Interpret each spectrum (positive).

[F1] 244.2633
244.2631: 100.0% precursor
57.0706: 25.7% C4H9+
62.0607: 23.7% C2H8NO+
71.0861: 14.6% C5H11+
85.1016: 7.1% C6H13+
Best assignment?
The ion is C15H34NO+. tR 159 s.

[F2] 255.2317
57.0706: 100.0% C4H9+
69.0705: 85.5% C5H9+
81.0704: 76.8% C6H9+
83.0861: 68.8% C6H11+
84.9601: 68.2%
95.0859: 66.5% C7H11+
55.0550: 62.4% C4H7+
71.0861: 52.1% C5H11+
67.0549: 51.6% C5H7+
213.9225: 47.8%
97.1014: 47.8% C7H13+
109.1013: 40.6% C8H13+
93.0703: 34.4% C7H9+
219.2102: 33.7%
107.0859: 32.7% C8H11+
55.9351: 29.7%
97.0651: 29.3% C6H9O+
121.1011: 28.6% C9H13+
85.1016: 27.7% C6H13+
135.1170: 27.5% C10H15+
183.9117: 27.1%
79.0547: 26.1% C6H7+
158.9279: 25.8%
200.9181: 25.5%
237.2200: 25.4%
232.9272: 22.8%
255.2307: 22.7% precursor
149.1324: 21.5%
236.9387: 19.6%
88.0760: 17.6%
140.0682: 17.3%
111.0807: 15.7% C7H11O+
230.9098: 15.6%
125.0958: 15.2% C8H13O+
123.1167: 15.1% C9H15+
111.1168: 14.8% C8H15+
Annotation?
The ion is C16H31O2+. tR 95 s.

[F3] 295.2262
277.2157: 100.0% C18H29O2+ loss of H2O
81.0703: 71.1% C6H9+
67.0548: 69.1% C5H7+
93.0702: 65.0% C7H9+
179.1429: 58.4% C12H19O+
79.0548: 55.2% C6H7+
71.0861: 52.4% C5H11+
95.0859: 49.1% C7H11+
69.0705: 38.4% C5H9+
55.0549: 37.1% C4H7+
81.0340: 36.5% C5H5O+
107.0857: 36.4% C8H11+
151.1118: 34.1% C10H15O+
105.0702: 30.4% C8H9+
135.1167: 30.3% C10H15+
99.0807: 29.5% C6H11O+
91.0546: 28.5% C7H7+
121.1012: 26.6% C9H13+
109.1014: 25.9% C8H13+
95.0495: 24.4% C6H7O+
57.0706: 24.0% C4H9+
278.2193: 22.2%
83.0859: 21.4% C6H11+
133.1010: 21.2% C10H13+
119.0858: 19.3% C9H11+
83.0495: 17.8% C5H7O+
149.1324: 15.9% C11H17+
161.1326: 15.2% C12H17+
59.0498: 15.1% C3H7O+
295.2261: 14.4% precursor
97.0651: 13.1% C6H9O+
97.1015: 12.1% C7H13+
259.2053: 10.7% C18H27O+ loss of 2 H2O
53.0393: 10.6% C4H5+
147.1167: 10.5% C11H15+
125.0964: 10.0% C8H13O+
What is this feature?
The ion is C18H31O3+. tR 174 s.

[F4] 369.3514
369.3511: 100.0% precursor
81.0704: 62.1% C6H9+
147.1167: 57.7% C11H15+
95.0859: 54.7% C7H11+
109.1014: 51.9% C8H13+
161.1324: 40.9% C12H17+
135.1168: 38.4% C10H15+
93.0701: 27.1% C7H9+
107.0857: 26.2% C8H11+
105.0701: 24.7% C8H9+
83.0859: 24.4% C6H11+
119.0855: 23.6% C9H11+
69.0704: 23.4% C5H9+
67.0549: 23.3% C5H7+
133.1012: 21.2% C10H13+
73.0473: 19.5%
91.0578: 19.2%
355.0696: 18.6%
79.0547: 18.2% C6H7+
149.1328: 17.1% C11H17+
285.0094: 17.1%
57.0706: 16.5% C4H9+
175.1487: 16.2% C13H19+
71.0861: 16.1% C5H11+
97.1015: 16.0% C7H13+
121.1014: 15.9% C9H13+
55.0548: 14.9% C4H7+
123.1169: 14.3% C9H15+
159.1169: 10.0% C12H15+
215.1791: 8.9% C16H23+
243.2109: 8.9% C18H27+
189.1642: 8.7% C14H21+
268.9779: 7.2%
91.0536: 5.1% C7H7+
203.1794: 4.8% C15H23+
145.1006: 4.4% C11H13+
What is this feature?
The ion is C27H45+. tR 109 s.
Possible structures (probability): Cholestan-3-One, CC(C)CCCC(C)C1CCC2C3CCC4CC(=O)CCC4(C)C3CCC12C as [M+H-H2O]+: 0.18 | 5-beta-cholestan-3-beta,6-beta-diol, CC(C)CCCC(C)C1CCC2C3CC(O)C4CC(O)CCC4(C)C3CCC12C as [M+H-2H2O]+: 0.07 | 5beta-cholestane-3alpha,7alpha-diol, CC(C)CCCC(C)C1CCC2C3C(O)CC4CC(O)CCC4(C)C3CCC12C as [M+H-2H2O]+: 0.06 | 5alpha-Hydroxycholesterol, CC(C)CCCC(C)C1CCC2C3CCC4(O)CC(O)CCC4(C)C3CCC12C as [M+H-2H2O]+: 0.06 | CC(C)CCCC(C)C1CCC2C3CCC4CC(O)CC(O)C4(C)C3CCC12C as [M+H-2H2O]+: 0.05 | none of these: 0.58

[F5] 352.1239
274.0919: 100.0% C11H16NO7+ loss of C2H6O3
59.0498: 56.9% C3H7O+
121.0286: 49.2% C7H5O2+
67.0549: 36.5% C5H7+
81.0704: 34.8% C6H9+
103.0756: 30.9% C5H11O2+
79.0547: 30.4% C6H7+
91.0545: 28.7% C7H7+
167.0336: 28.0% C8H7O4+
105.0705: 27.9% C8H9+
151.0385: 27.2% C8H7O3+
197.0443: 25.1%
334.1120: 24.5%
184.0733: 24.5% C9H12O4+•
81.0339: 23.9% C5H5O+
95.0494: 23.2% C6H7O+
137.0457: 23.0% C4H9O5+
179.0341: 22.9% C9H7O4+
104.1072: 22.0% C5H14NO+
93.0701: 21.6% C7H9+
69.0704: 20.1% C5H9+
95.0857: 19.8% C7H11+
60.0451: 19.7% C2H6NO+
85.0288: 19.2% C4H5O2+
150.0545: 18.4% C8H8NO2+
316.1014: 18.1%
350.1971: 17.4%
55.0186: 17.4% C3H3O+
196.0603: 17.2%
123.0441: 16.7% C7H7O2+
87.0446: 15.9% C4H7O2+
117.0698: 15.8% C9H9+
83.0496: 15.7% C5H7O+
55.0550: 15.4% C4H7+
178.0504: 15.4% C9H8NO3+
68.0500: 15.2% C4H6N+
Identity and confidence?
Ion C13H22NO10+, likely [M+H]+ of C13H21NO10; structure open. tR 144 s.
Possible structures for C13H21NO10 [M+H]+ (probability): N-Acetyl-9-O-acetylneuraminic acid, CC(=O)NC1C(O)CC(O)(C(=O)O)OC1C(O)C(O)COC(C)=O: 0.11 | CC(=O)NC1C(OC(C)=O)CC(O)(C(=O)O)OC1C(O)C(O)CO: 0.04 | none of these: 0.85

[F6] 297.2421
95.0859: 100.0% C7H11+
81.0704: 95.1% C6H9+
279.2315: 76.6% C18H31O2+ loss of H2O
67.0548: 74.3% C5H7+
57.0705: 69.3% C4H9+
254.9091: 63.0%
69.0704: 62.9% C5H9+
216.8909: 61.2%
71.0860: 59.1% C5H11+
272.8803: 53.9%
55.0549: 51.6% C4H7+
93.0703: 50.6% C7H9+
109.1014: 48.3% C8H13+
244.8860: 48.2%
256.9083: 44.4%
83.0858: 39.7% C6H11+
79.0546: 37.8% C6H7+
84.9600: 35.2%
135.1168: 30.8% C10H15+
91.0545: 30.7% C7H7+
121.1010: 29.9% C9H13+
97.1015: 29.0% C7H13+
107.0855: 25.7% C8H11+
188.8961: 25.4%
297.2420: 24.2% precursor
200.9182: 23.9%
136.0614: 14.0%
97.0649: 14.0% C6H9O+
280.2342: 14.0%
85.1013: 13.7% C6H13+
55.0186: 12.9% C3H3O+
85.0653: 12.2% C5H9O+
105.0702: 11.8% C8H9+
123.1168: 11.8% C9H15+
182.9079: 11.6%
99.0805: 11.1% C6H11O+
Annotation?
The ion is C18H33O3+. tR 96 s.

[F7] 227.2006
95.0859: 100.0% C7H11+
81.0704: 93.1% C6H9+
200.9187: 81.3%
67.0549: 77.6% C5H7+
184.9693: 76.2%
69.0705: 72.9% C5H9+
185.9279: 65.9%
109.1013: 61.6% C8H13+
203.9386: 61.0%
55.0550: 60.6% C4H7+
57.0706: 58.9% C4H9+
208.9431: 58.2%
84.9603: 53.4%
93.0703: 50.7% C7H9+
83.0860: 47.4% C6H11+
79.0546: 43.2% C6H7+
113.9638: 39.8%
182.9079: 37.5%
154.9129: 36.2%
107.0860: 35.2% C8H11+
91.0548: 34.7% C7H7+
97.1017: 33.6% C7H13+
56.9656: 33.5%
227.2004: 33.1% precursor
163.9404: 31.0%
121.1014: 28.4% C9H13+
97.0652: 28.1% C6H9O+
128.9508: 26.7%
85.0652: 25.8% C5H9O+
71.0861: 25.3% C5H11+
191.1798: 25.1% C14H23+ loss of 2 H2O
71.0498: 24.9% C4H7O+
174.9855: 24.0%
57.0343: 23.7% C3H5O+
105.0701: 23.6% C8H9+
220.9056: 23.2%
Annotation?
Ion C14H27O2+, likely [M+H]+ of C14H26O2; structure open. tR 103 s.

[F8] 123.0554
123.0554: 100.0% precursor
80.0500: 19.3% C5H6N+ loss of HNCO
96.0447: 6.4% C5H6NO+ loss of HCN
83.0609: 1.8%
78.0343: 1.7% C5H4N+ loss of CH3NO
106.0291: 1.5% C6H4NO+ loss of NH3
95.0496: 1.4%
81.0702: 1.2%
79.0546: 1.1%
81.0534: 1.1%
67.0548: 0.9%
107.0606: 0.8%
Identity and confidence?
Nicotinamide, C6H6N2O, [M+H]+, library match (level 2). SMILES NC(=O)c1cccnc1 The spectrum does not separate it from Isonicotinamide (NC(=O)c1ccncc1). tR 169 s.

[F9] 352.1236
274.0917: 100.0% C11H16NO7+ loss of C2H6O3
121.0284: 70.0% C7H5O2+
179.0334: 35.1% C9H7O4+
60.0452: 32.2% C2H6NO+
334.1132: 30.5% C13H20NO9+ loss of H2O
151.0390: 28.8% C8H7O3+
167.0333: 21.9%
196.0599: 20.8%
112.0394: 20.4% C5H6NO2+
178.0500: 19.7% C9H8NO3+
197.0449: 19.6%
123.0439: 11.6% C7H7O2+
67.0550: 11.5% C5H7+
154.0500: 11.1% C7H8NO3+
84.0450: 11.0% C4H6NO+
256.0815: 10.4% C11H14NO6+ loss of C2H8O4
316.1018: 10.1%
95.0495: 10.1% C6H7O+
138.0547: 10.0% C7H8NO2+
214.0714: 9.4% C9H12NO5+
275.0958: 9.3%
84.9604: 9.0%
79.0549: 8.3% C6H7+
215.0548: 7.4% C9H11O6+
232.0806: 7.0%
130.0504: 6.9% C5H8NO3+
150.0552: 6.8% C8H8NO2+
69.0706: 6.5% C5H9+
238.0718: 6.3% C11H12NO5+
103.0389: 6.2% C4H7O3+
110.0600: 6.1% C6H8NO+
96.0445: 6.0% C5H6NO+
68.0502: 5.8% C4H6N+
105.0710: 5.7% C8H9+
104.9731: 5.7%
172.0601: 5.6% C7H10NO4+
Which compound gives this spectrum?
Ion C13H22NO10+, likely [M+H]+ of C13H21NO10; structure open. tR 111 s.
Possible structures for C13H21NO10 [M+H]+ (probability): N-Acetyl-9-O-acetylneuraminic acid, CC(=O)NC1C(O)CC(O)(C(=O)O)OC1C(O)C(O)COC(C)=O: 0.28 | CC(=O)NC1C(OC(C)=O)CC(O)(C(=O)O)OC1C(O)C(O)CO: 0.12 | 7-O-Acetyl-N-acetylneuraminic acid, CC(=O)NC1C(O)CC(O)(C(=O)O)OC1C(OC(C)=O)C(O)CO: 0.07 | CC(=O)NC1C(O)CC(OC(C)=O)(C(=O)O)OC1C(O)C(O)CO: 0.04 | CC(=O)N(C(C)=O)C1C(O)CC(O)(C(=O)O)OC1C(O)C(O)CO: 0.03 | none of these: 0.46

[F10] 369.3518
369.3509: 100.0% precursor
81.0704: 82.7% C6H9+
95.0860: 77.5% C7H11+
147.1167: 72.7% C11H15+
109.1013: 60.5% C8H13+
161.1324: 51.4% C12H17+
67.0549: 49.8% C5H7+
93.0701: 40.4% C7H9+
135.1167: 40.0% C10H15+
113.0598: 39.6%
105.0702: 39.3% C8H9+
79.0547: 36.8% C6H7+
91.0547: 36.5% C7H7+
107.0859: 36.5% C8H11+
69.0704: 34.8% C5H9+
119.0859: 32.4% C9H11+
133.1013: 27.1% C10H13+
57.0707: 26.3% C4H9+
55.0550: 25.6% C4H7+
121.1013: 24.3% C9H13+
83.0860: 23.7% C6H11+
104.1073: 22.0%
184.0732: 21.6%
97.1015: 21.1% C7H13+
86.0970: 20.0%
69.9101: 19.8%
107.0495: 18.8%
89.0601: 18.8%
71.0860: 18.7% C5H11+
109.0652: 18.6%
149.1328: 17.0% C11H17+
95.0494: 16.4%
111.0445: 16.4%
57.0342: 15.2%
175.1482: 14.9% C13H19+
56.9655: 9.5%
Best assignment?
The ion is best explained as C27H45+. tR 142 s.

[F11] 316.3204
316.3203: 100.0% precursor
106.0865: 34.1%
88.0761: 23.8%
57.0706: 18.1% C4H9+
70.0657: 13.3%
71.0861: 9.5% C5H11+
85.1016: 5.0% C6H13+
What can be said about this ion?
The ion is C19H42NO2+. tR 165 s.

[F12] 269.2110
81.0704: 100.0% C6H9+
95.0859: 93.8% C7H11+
57.0706: 63.8% C4H9+
216.8909: 62.0%
67.0549: 59.5% C5H7+
251.1998: 58.6%
244.8855: 52.8%
136.0617: 51.4%
69.0705: 51.0% C5H9+
55.0550: 48.9% C4H7+
109.1014: 48.7% C8H13+
71.0861: 48.3% C5H11+
83.0860: 38.6% C6H11+
79.0547: 37.0% C6H7+
137.0454: 35.1%
93.0704: 32.7% C7H9+
121.1012: 31.0% C9H13+
107.0858: 30.6% C8H11+
84.9601: 30.1%
97.1015: 29.1% C7H13+
97.0651: 22.7% C6H9O+
91.0546: 22.6%
71.0497: 22.2% C4H7O+
135.1164: 21.1% C10H15+
188.8958: 21.0%
105.0700: 20.2% C8H9+
69.9300: 19.1%
123.1167: 18.7% C9H15+
133.1016: 17.3% C10H13+
269.2101: 16.4% precursor
85.1014: 15.6% C6H13+
137.1329: 9.8% C10H17+
55.0186: 9.3%
119.0856: 9.2% C9H11+
246.8806: 9.0%
245.0472: 9.0%
Best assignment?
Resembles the [M+H-H2O]+ spectrum of FA 16:1 (m/z 237.2213); the precursor differs by +O2. That gives C16H29O3+. The formula is firmer than the structure. tR 116 s.

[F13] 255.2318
57.0706: 100.0% C4H9+
69.0705: 87.8% C5H9+
81.0704: 77.5% C6H9+
95.0859: 76.2% C7H11+
83.0861: 70.5% C6H11+
55.0550: 69.7% C4H7+
84.9602: 61.8%
67.0548: 53.9% C5H7+
213.9227: 49.1%
71.0861: 45.2% C5H11+
97.1016: 43.4% C7H13+
109.1014: 37.7% C8H13+
135.1169: 36.0% C10H15+
93.0702: 35.7% C7H9+
107.0857: 29.8% C8H11+
183.9117: 29.5%
121.1012: 29.2% C9H13+
255.2315: 28.1% precursor
219.2098: 27.9%
55.9351: 27.2%
149.1330: 25.2%
79.0547: 24.3% C6H7+
88.0763: 24.0%
237.2199: 23.3%
232.9271: 21.7%
158.9276: 21.4%
123.1170: 21.3% C9H15+
85.1016: 20.3% C6H13+
97.0650: 19.7% C6H9O+
200.9185: 18.1%
85.0650: 17.5% C5H9O+
140.0678: 17.0%
236.9385: 16.5%
182.9079: 14.9%
163.1481: 14.0%
195.1379: 13.9%
Identity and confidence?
The ion is C16H31O2+. tR 116 s.

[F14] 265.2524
95.0860: 100.0% C7H11+
81.0704: 93.3% C6H9+
69.0705: 81.8% C5H9+
265.2523: 81.4% precursor
55.0550: 64.2% C4H7+
67.0548: 61.7% C5H7+
83.0859: 57.6% C6H11+
84.9601: 48.8%
57.0705: 45.2% C4H9+
93.0703: 45.0% C7H9+
79.0547: 44.6% C6H7+
97.1015: 43.8% C7H13+
109.1013: 35.9% C8H13+
121.1012: 34.9% C9H13+
107.0858: 33.5% C8H11+
247.2421: 32.0% C18H31+ loss of H2O
220.9060: 30.2%
71.0862: 27.8% C5H11+
135.1171: 27.7% C10H15+
56.9655: 24.5%
91.0545: 24.1% C7H7+
123.1167: 21.3% C9H15+
149.1327: 21.1% C11H17+
214.8960: 12.4%
111.0806: 11.1% C7H11O+
85.1016: 11.0% C6H13+
183.9125: 10.4%
174.9005: 9.9%
95.0494: 9.8% C6H7O+
55.9352: 9.7%
97.0650: 9.2% C6H9O+
71.0496: 9.0% C4H7O+
109.0650: 8.7% C7H9O+
69.0339: 8.1% C4H5O+
122.0708: 7.9%
105.0703: 7.6% C8H9+
Which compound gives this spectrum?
The ion is C18H33O+. tR 111 s.

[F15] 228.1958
95.0859: 100.0% C7H11+
67.0548: 55.8% C5H7+
81.0704: 54.8% C6H9+
109.1014: 50.1% C8H13+
175.1481: 42.7% C13H19+ loss of 2 H2O + NH3
83.0860: 37.7% C6H11+
55.0550: 36.5% C4H7+
193.1588: 27.0% C13H21O+ loss of H2O + NH3
69.0705: 26.2% C5H9+
97.1016: 22.9% C7H13+
228.1956: 16.5% precursor
93.0703: 15.0% C7H9+
133.1013: 14.7% C10H13+ loss of C3H13NO2
79.0547: 11.1% C6H7+
119.0857: 10.3% C9H11+
57.0706: 9.5% C4H9+
91.0546: 9.3% C7H7+
211.1692: 8.7% C13H23O2+ loss of NH3
97.0651: 8.7% C6H9O+
107.0858: 8.3% C8H11+
147.1166: 8.2% C11H15+ loss of C2H11NO2
105.0702: 7.2% C8H9+
85.0653: 7.1% C5H9O+
111.0806: 7.0% C7H11O+
123.1170: 6.6% C9H15+
96.0892: 6.6%
151.1482: 6.4% C11H19+ loss of C2H7NO2
71.0498: 5.9% C4H7O+
176.1517: 5.7%
135.1170: 5.5% C10H15+ loss of C3H11NO2
121.1014: 5.5% C9H13+
137.0960: 5.4%
209.1535: 5.2%
149.1328: 5.1% C11H17+ loss of C2H9NO2
123.0807: 4.5% C8H11O+
110.1047: 4.4%
Which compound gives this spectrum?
The ion is C13H26NO2+. tR 155 s.

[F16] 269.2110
95.0860: 100.0% C7H11+
81.0704: 97.0% C6H9+
216.8906: 81.9%
67.0548: 79.0% C5H7+
69.0705: 75.0% C5H9+
57.0706: 72.9% C4H9+
251.2006: 65.9% C16H27O2+ loss of H2O
244.8860: 62.0%
71.0861: 56.0% C5H11+
93.0704: 54.9% C7H9+
55.0550: 53.1% C4H7+
136.0618: 49.9%
109.1015: 46.6% C8H13+
79.0548: 44.9% C6H7+
83.0860: 42.4% C6H11+
107.0860: 40.1% C8H11+
97.1015: 35.3% C7H13+
85.1016: 35.1% C6H13+
121.1014: 34.2% C9H13+
84.9601: 30.0%
188.8960: 26.0%
137.0461: 24.9%
97.0651: 23.2% C6H9O+
246.8834: 22.4%
135.1167: 22.0% C10H15+
71.0497: 21.1% C4H7O+
105.0700: 18.0% C8H9+
226.8754: 17.9%
123.1169: 17.9% C9H15+
119.0856: 17.7% C9H11+
133.1015: 16.7% C10H13+
149.1324: 16.6% C11H17+
252.2035: 16.0%
111.1171: 10.5% C8H15+
57.0341: 10.4% C3H5O+
234.9010: 9.9%
Annotation?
The ion is C16H29O3+. tR 95 s.

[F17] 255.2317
69.0704: 100.0% C5H9+
57.0706: 97.1% C4H9+
81.0704: 90.6% C6H9+
95.0859: 90.5% C7H11+
213.9226: 73.8%
55.0550: 73.6% C4H7+
84.9602: 69.9%
83.0860: 67.0% C6H11+
71.0861: 51.8% C5H11+
67.0548: 50.9% C5H7+
97.1015: 46.8% C7H13+
109.1014: 41.4% C8H13+
93.0702: 40.6% C7H9+
183.9119: 37.7%
219.2104: 37.5% C16H27+ loss of 2 H2O
135.1170: 37.0% C10H15+
107.0858: 36.2% C8H11+
55.9351: 34.9%
121.1012: 34.2% C9H13+
97.0651: 26.5% C6H9O+
158.9275: 26.0%
85.1017: 26.0% C6H13+
237.2213: 25.2% C16H29O+ loss of H2O
232.9274: 24.1%
79.0549: 23.8% C6H7+
255.2286: 23.8%
182.9079: 21.5%
149.1323: 20.7%
123.1170: 20.4% C9H15+
88.0759: 20.3%
200.9187: 19.9%
111.0806: 17.7% C7H11O+
91.0544: 17.0% C7H7+
71.0497: 16.7% C4H7O+
102.0918: 16.5%
111.1168: 16.4% C8H15+
What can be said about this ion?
The ion is C16H31O2+. tR 105 s.

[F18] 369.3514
369.3510: 100.0% precursor
147.1167: 61.4% C11H15+
95.0859: 53.4% C7H11+
81.0704: 51.4% C6H9+
109.1014: 43.2% C8H13+
161.1324: 35.1% C12H17+
135.1167: 28.1% C10H15+
93.0702: 26.7% C7H9+
105.0702: 26.4% C8H9+
67.0548: 23.9% C5H7+
107.0856: 23.7% C8H11+
73.0473: 23.0%
69.0705: 22.6% C5H9+
83.0860: 20.5% C6H11+
119.0855: 20.3% C9H11+
133.1012: 19.8% C10H13+
355.0695: 18.4%
149.1323: 16.0% C11H17+
123.1169: 15.7% C9H15+
285.0093: 14.8%
71.0861: 14.7% C5H11+
57.0707: 14.5% C4H9+
121.1016: 14.2% C9H13+
175.1473: 13.5%
55.0549: 12.9% C4H7+
97.1014: 12.5% C7H13+
79.0549: 12.4% C6H7+
91.0577: 11.6%
215.1796: 9.8% C16H23+
203.1795: 8.2% C15H23+
111.1171: 8.0% C8H15+
189.1637: 7.7% C14H21+
159.1168: 7.2% C12H15+
162.1354: 6.5%
243.2102: 4.1%
145.1013: 3.8% C11H13+
What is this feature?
The ion is C27H45+. Class: Steroids and steroid derivatives. tR 98 s.
Possible structures (probability): Cholestan-3-One, CC(C)CCCC(C)C1CCC2C3CCC4CC(=O)CCC4(C)C3CCC12C as [M+H-H2O]+: 0.18 | 5-beta-cholestan-3-beta,6-beta-diol, CC(C)CCCC(C)C1CCC2C3CC(O)C4CC(O)CCC4(C)C3CCC12C as [M+H-2H2O]+: 0.07 | 5beta-cholestane-3alpha,7alpha-diol, CC(C)CCCC(C)C1CCC2C3C(O)CC4CC(O)CCC4(C)C3CCC12C as [M+H-2H2O]+: 0.06 | 5alpha-Hydroxycholesterol, CC(C)CCCC(C)C1CCC2C3CCC4(O)CC(O)CCC4(C)C3CCC12C as [M+H-2H2O]+: 0.06 | CC(C)CCCC(C)C1CCC2C3CCC4CC(O)CC(O)C4(C)C3CCC12C as [M+H-2H2O]+: 0.05 | none of these: 0.58

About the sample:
Organism or sample type: Mus musculus
MS platform: Q Exactive
Study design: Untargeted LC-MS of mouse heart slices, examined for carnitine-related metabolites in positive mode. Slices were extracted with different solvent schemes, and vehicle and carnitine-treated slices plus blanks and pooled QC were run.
Material: heart slices
Method: C8 column, positive mode, Q Exactive
Extract: dichloromethane-methanol (3:1)
Study: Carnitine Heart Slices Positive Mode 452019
